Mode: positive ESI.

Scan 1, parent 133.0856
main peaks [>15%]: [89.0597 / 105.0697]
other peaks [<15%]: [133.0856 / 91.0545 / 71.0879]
The ion is C6H13O3+. Estimated probability 0.99. RT 156 s.
Ranked candidates: Triethylene glycol, OCCOCCOCCO as [M+H-H2O]+ 30%; Paraldehyde, CC1OC(C)OC(C)O1 as [M+H]+ 11%; 9-Crown-3, C1COCCOCCO1 as [M+H]+ 7%; not listed 52%
Assigned peaks: 133.0856: C6H13O3+ precursor; 89.0597: C4H9O2+ (C2H4O lost)

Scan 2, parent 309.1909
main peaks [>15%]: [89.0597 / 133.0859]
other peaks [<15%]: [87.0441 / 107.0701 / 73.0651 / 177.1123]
C14H29O7+; most likely C14H28O7 as [M+H]+. No structure assigned. Estimated probability 0.91. RT 159 s.
Ranked candidates: 21-Crown-7, C1COCCOCCOCCOCCOCCOCCO1 as [M+H]+ 41%; heptaethylene glycol, OCCOCCOCCOCCOCCOCCOCCO as [M+H-H2O]+ 40%; not listed 19%
Assigned peaks: 133.0859: C6H13O3+; 89.0597: C4H9O2+; 87.0441: C4H7O2+

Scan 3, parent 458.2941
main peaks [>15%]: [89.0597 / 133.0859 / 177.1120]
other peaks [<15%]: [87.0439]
C20H44NO10+; most likely C20H40O10 as [M+NH4]+. No structure assigned. Likely class: Organooxygen compounds. Estimated probability 0.92. RT 160 s.
Ranked candidates: 1,4,7,10,13,16,19,22,25,28-decaoxacyclotriacontane, C1COCCOCCOCCOCCOCCOCCOCCOCCOCCO1 as [M+NH4]+ 15%; NCCOCCOCCOCCOCCOCCOCCOCCOCCOCCO as [M+H]+ 11%; C=COCCOCCOCCOCCOCCOCCOCCOCCOCCO as [M+NH4]+ (in silico) 8%; not listed 66%
Assigned peaks: 177.1120: C8H17O4+; 133.0859: C6H13O3+; 89.0597: C4H9O2+; 87.0439: C4H7O2+

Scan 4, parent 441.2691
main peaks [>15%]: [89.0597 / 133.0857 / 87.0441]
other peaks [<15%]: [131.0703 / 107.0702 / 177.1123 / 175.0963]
The ion is C20H41O10+. Likely class: Organooxygen compounds. Estimated probability 1.00. RT 168 s.
Ranked candidates: decaethylene glycol, OCCOCCOCCOCCOCCOCCOCCOCCOCCOCCO as [M+H-H2O]+ 20%; CCOCCOCCOCCOCCOCCOCCOCCOCCC(=O)OC as [M+H]+ 10%; C=COCCOCCOCCOCCOCCOCCOCCOCCOCCO as [M+H]+ (in silico) 7%; 1,4,7,10,13,16,19,22,25,28-decaoxacyclotriacontane, C1COCCOCCOCCOCCOCCOCCOCCOCCOCCO1 as [M+H]+ 5%; not listed 58%
Assigned peaks: 133.0857: C6H13O3+; 131.0703: C6H11O3+; 107.0702: C4H11O3+; 89.0597: C4H9O2+; 87.0441: C4H7O2+

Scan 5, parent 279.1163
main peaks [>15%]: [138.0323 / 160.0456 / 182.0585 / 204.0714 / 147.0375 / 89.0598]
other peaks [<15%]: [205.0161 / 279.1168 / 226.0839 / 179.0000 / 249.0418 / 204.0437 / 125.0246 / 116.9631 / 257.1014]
No annotation. RT 173 s.

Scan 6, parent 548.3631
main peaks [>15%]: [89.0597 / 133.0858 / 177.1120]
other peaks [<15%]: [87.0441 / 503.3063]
C24H54NO12+; most likely C24H50O12 as [M+NH4]+. No structure assigned. Likely class: Organooxygen compounds. Estimated probability 0.95. RT 173 s.
Ranked candidates for C24H50O12 [M+NH4]+: CCOCCOCCOCCOCCOCCOCCOCCOCCOCCOCCOCCO (in silico) 13%; not listed 87%
Assigned peaks: 503.3063: C22H47O12+ (C2H7N lost); 177.1120: C8H17O4+; 133.0858: C6H13O3+; 89.0597: C4H9O2+; 87.0441: C4H7O2+

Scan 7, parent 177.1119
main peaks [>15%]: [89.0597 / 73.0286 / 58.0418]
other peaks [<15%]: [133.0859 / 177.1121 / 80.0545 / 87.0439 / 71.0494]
The ion is C8H17O4+. Estimated probability 1.00. RT 179 s.
Assigned peaks: 177.1121: C8H17O4+ precursor; 133.0859: C6H13O3+ (C2H4O lost); 89.0597: C4H9O2+ (C4H8O2 lost); 73.0286: C3H5O2+

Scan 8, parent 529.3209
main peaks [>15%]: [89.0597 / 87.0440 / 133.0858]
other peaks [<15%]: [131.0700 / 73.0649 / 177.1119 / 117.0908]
The ion is C24H49O12+. Estimated probability 0.98. RT 182 s.
Ranked candidates: dodecaethylene glycol, OCCOCCOCCOCCOCCOCCOCCOCCOCCOCCOCCOCCO as [M+H-H2O]+ 25%; C=COCCOCCOCCOCCOCCOCCOCCOCCOCCOCCOCCO as [M+H]+ 23%; CCOCCOCCOCCOCCOCCOCCOCCOCCOCCOCCC(=O)OC as [M+H]+ 9%; 18-Crown-6, C1COCCOCCOCCOCCOCCO1 as [2M+H]+ 4%; C1COCCOCCOCCOCCOCCOCCOCCOCCOCCOCCOCCO1 as [M+H]+ 3%; not listed 36%
Assigned peaks: 177.1119: C8H17O4+; 133.0858: C6H13O3+; 131.0700: C6H11O3+; 89.0597: C4H9O2+; 87.0440: C4H7O2+; 73.0649: C4H9O+

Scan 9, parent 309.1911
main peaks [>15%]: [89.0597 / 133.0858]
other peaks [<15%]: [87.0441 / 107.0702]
C14H29O7+; most likely C14H28O7 as [M+H]+. No structure assigned. Estimated probability 0.91. RT 183 s.
Ranked candidates: 21-Crown-7, C1COCCOCCOCCOCCOCCOCCO1 as [M+H]+ 41%; heptaethylene glycol, OCCOCCOCCOCCOCCOCCOCCO as [M+H-H2O]+ 40%; not listed 19%
Assigned peaks: 133.0858: C6H13O3+; 89.0597: C4H9O2+; 87.0441: C4H7O2+

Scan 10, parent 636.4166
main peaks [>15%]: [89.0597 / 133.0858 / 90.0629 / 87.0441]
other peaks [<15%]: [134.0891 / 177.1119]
C28H62NO14+; most likely C28H58O14 as [M+NH4]+. No structure assigned. Likely class: Organooxygen compounds. Estimated probability 0.93. RT 186 s.
Ranked candidates for C28H58O14 [M+NH4]+: CCOCCOCCOCCOCCOCCOCCOCCOCCOCCOCCOCCOCCOCCO 19%; OCCOCCOCCOCCOCCOCCOCCCCOCCOCCOCCOCCOCCOCCO (in silico) 13%; not listed 68%
Assigned peaks: 177.1119: C8H17O4+; 133.0858: C6H13O3+; 89.0597: C4H9O2+; 87.0441: C4H7O2+

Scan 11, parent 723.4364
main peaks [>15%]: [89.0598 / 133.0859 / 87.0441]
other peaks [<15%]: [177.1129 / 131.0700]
Best structure, with high confidence: HO-PEG16-OH, OCCOCCOCCOCCOCCOCCOCCOCCOCCOCCOCCOCCOCCOCCOCCOCCO (C32H66O17, [M+H]+). Likely class: Organooxygen compounds. Estimated probability 0.95. RT 199 s.
Ranked candidates for C32H66O17 [M+H]+: HO-PEG16-OH, OCCOCCOCCOCCOCCOCCOCCOCCOCCOCCOCCOCCOCCOCCOCCOCCO 95%; not listed 5%
Assigned peaks: 177.1129: C8H17O4+ (piece *CCOCCOCCOCCO); 133.0859: C6H13O3+ (piece *CCOCCOCCO); 131.0700: C6H11O3+; 89.0598: C4H9O2+ (piece *CCOCCO); 87.0441: C4H7O2+

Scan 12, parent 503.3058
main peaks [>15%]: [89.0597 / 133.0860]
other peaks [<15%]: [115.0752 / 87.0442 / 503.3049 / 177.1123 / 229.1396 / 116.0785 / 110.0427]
undecaethylene glycol, OCCOCCOCCOCCOCCOCCOCCOCCOCCOCCOCCO or a close isomer (C22H46O12, [M+H]+). Likely class: Organooxygen compounds. Estimated probability 0.92. RT 226 s.
Ranked candidates for C22H46O12 [M+H]+: undecaethylene glycol, OCCOCCOCCOCCOCCOCCOCCOCCOCCOCCOCCO 46%; not listed 54%
Assigned peaks: 503.3049: C22H47O12+ precursor; 177.1123: C8H17O4+; 133.0860: C6H13O3+; 115.0752: C6H11O2+; 89.0597: C4H9O2+; 87.0442: C4H7O2+

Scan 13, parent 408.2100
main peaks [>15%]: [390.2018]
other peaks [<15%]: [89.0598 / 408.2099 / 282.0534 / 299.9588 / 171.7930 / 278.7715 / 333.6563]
Unknown. RT 231 s.

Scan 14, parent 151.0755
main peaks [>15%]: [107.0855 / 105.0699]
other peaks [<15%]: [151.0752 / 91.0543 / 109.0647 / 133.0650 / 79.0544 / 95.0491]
The ion is C9H11O2+. Likely class: Benzene and substituted derivatives. Estimated probability 1.00. RT 252 s.
Assigned peaks: 151.0752: C9H11O2+ precursor; 133.0650: C9H9O+ (H2O lost); 109.0647: C7H9O+ (C2H2O lost); 107.0855: C8H11+ (CO2 lost); 105.0699: C8H9+ (CH2O2 lost); 91.0543: C7H7+ (C2H4O2 lost); 79.0544: C6H7+ (C3H4O2 lost)

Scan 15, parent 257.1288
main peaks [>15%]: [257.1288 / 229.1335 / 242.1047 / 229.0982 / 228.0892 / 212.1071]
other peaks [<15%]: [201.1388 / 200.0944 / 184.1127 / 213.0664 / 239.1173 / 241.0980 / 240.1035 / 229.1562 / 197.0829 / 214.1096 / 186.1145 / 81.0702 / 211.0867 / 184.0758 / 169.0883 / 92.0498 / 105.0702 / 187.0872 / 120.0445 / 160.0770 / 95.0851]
The ion is C15H17N2O2+. Estimated probability 1.00. RT 258 s.
Assigned peaks: 257.1288: C15H17N2O2+ precursor; 242.1047: C14H14N2O2+•; 241.0980: C14H13N2O2+ (CH4 lost); 239.1173: C15H15N2O+ (H2O lost); 229.1335: C14H17N2O+ (CO lost); 228.0892: C13H12N2O2+•; 213.0664: C12H9N2O2+ (C3H8 lost); 212.1071: C14H14NO+ (CH3NO lost); 211.0867: C13H11N2O+ (C2H6O lost); 201.1388: C13H17N2+ (C2O2 lost); 200.0944: C12H12N2O+•; 184.1127: C13H14N+ (C2H3NO2 lost); 184.0758: C12H10NO+ (C3H7NO lost); 81.0702: C6H9+

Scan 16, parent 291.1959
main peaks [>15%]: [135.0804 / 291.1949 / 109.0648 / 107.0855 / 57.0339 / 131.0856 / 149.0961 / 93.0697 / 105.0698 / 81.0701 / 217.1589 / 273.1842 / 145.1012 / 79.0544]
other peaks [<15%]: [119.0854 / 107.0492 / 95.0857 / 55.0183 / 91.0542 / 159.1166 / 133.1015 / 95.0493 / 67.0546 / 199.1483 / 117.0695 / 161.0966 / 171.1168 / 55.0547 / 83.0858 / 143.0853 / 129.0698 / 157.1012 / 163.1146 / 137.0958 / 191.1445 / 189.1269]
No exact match. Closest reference: FA 18:3;O ([M+H-H2O]+ 277.2162), shifted by +13.9793 (+O -H2). 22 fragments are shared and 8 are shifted. Ion formula C18H27O3+. Treat the relationship as a lead only. RT 272 s.
Assigned peaks: 291.1949: C18H27O3+ precursor; 273.1842: C18H25O2+ (H2O lost); 189.1269: C13H17O+; 171.1168: C13H15+; 161.0966: C11H13O+; 159.1166: C12H15+; 157.1012: C12H13+; 149.0961: C10H13O+; 145.1012: C11H13+; 143.0853: C11H11+; 137.0958: C9H13O+; 135.0804: C9H11O+; 133.1015: C10H13+; 131.0856: C10H11+; 129.0698: C10H9+; 119.0854: C9H11+; 117.0695: C9H9+; 109.0648: C7H9O+; 107.0855: C8H11+; 107.0492: C7H7O+; 105.0698: C8H9+; 95.0857: C7H11+; 95.0493: C6H7O+; 93.0697: C7H9+; 91.0542: C7H7+; 83.0858: C6H11+; 81.0701: C6H9+; 79.0544: C6H7+; 67.0546: C5H7+; 55.0547: C4H7+

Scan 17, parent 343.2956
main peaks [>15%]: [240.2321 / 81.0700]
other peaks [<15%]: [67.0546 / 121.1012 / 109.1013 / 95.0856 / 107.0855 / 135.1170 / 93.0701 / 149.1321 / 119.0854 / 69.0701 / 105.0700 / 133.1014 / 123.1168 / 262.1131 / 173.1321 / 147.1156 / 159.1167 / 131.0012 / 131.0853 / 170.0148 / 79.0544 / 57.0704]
The ion is C19H39N2O3+. Likely class: Carboxylic acids and derivatives. Estimated probability 1.00. RT 299 s.
Assigned peaks: 240.2321: C15H30NO+; 149.1321: C11H17+; 135.1170: C10H15+; 133.1014: C10H13+; 123.1168: C9H15+; 121.1012: C9H13+; 119.0854: C9H11+; 109.1013: C8H13+; 107.0855: C8H11+; 105.0700: C8H9+; 95.0856: C7H11+; 93.0701: C7H9+; 81.0700: C6H9+; 69.0701: C5H9+; 67.0546: C5H7+

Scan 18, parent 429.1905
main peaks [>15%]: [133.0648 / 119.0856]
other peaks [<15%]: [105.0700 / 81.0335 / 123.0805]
Best ion formula, uncertain: C24H29O7+. Estimated probability 0.88. RT 300 s.
Assigned peaks: 133.0648: C9H9O+; 119.0856: C9H11+; 105.0700: C8H9+

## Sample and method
Source given for the study: environmental samples
Instrument: Q Exactive
Sample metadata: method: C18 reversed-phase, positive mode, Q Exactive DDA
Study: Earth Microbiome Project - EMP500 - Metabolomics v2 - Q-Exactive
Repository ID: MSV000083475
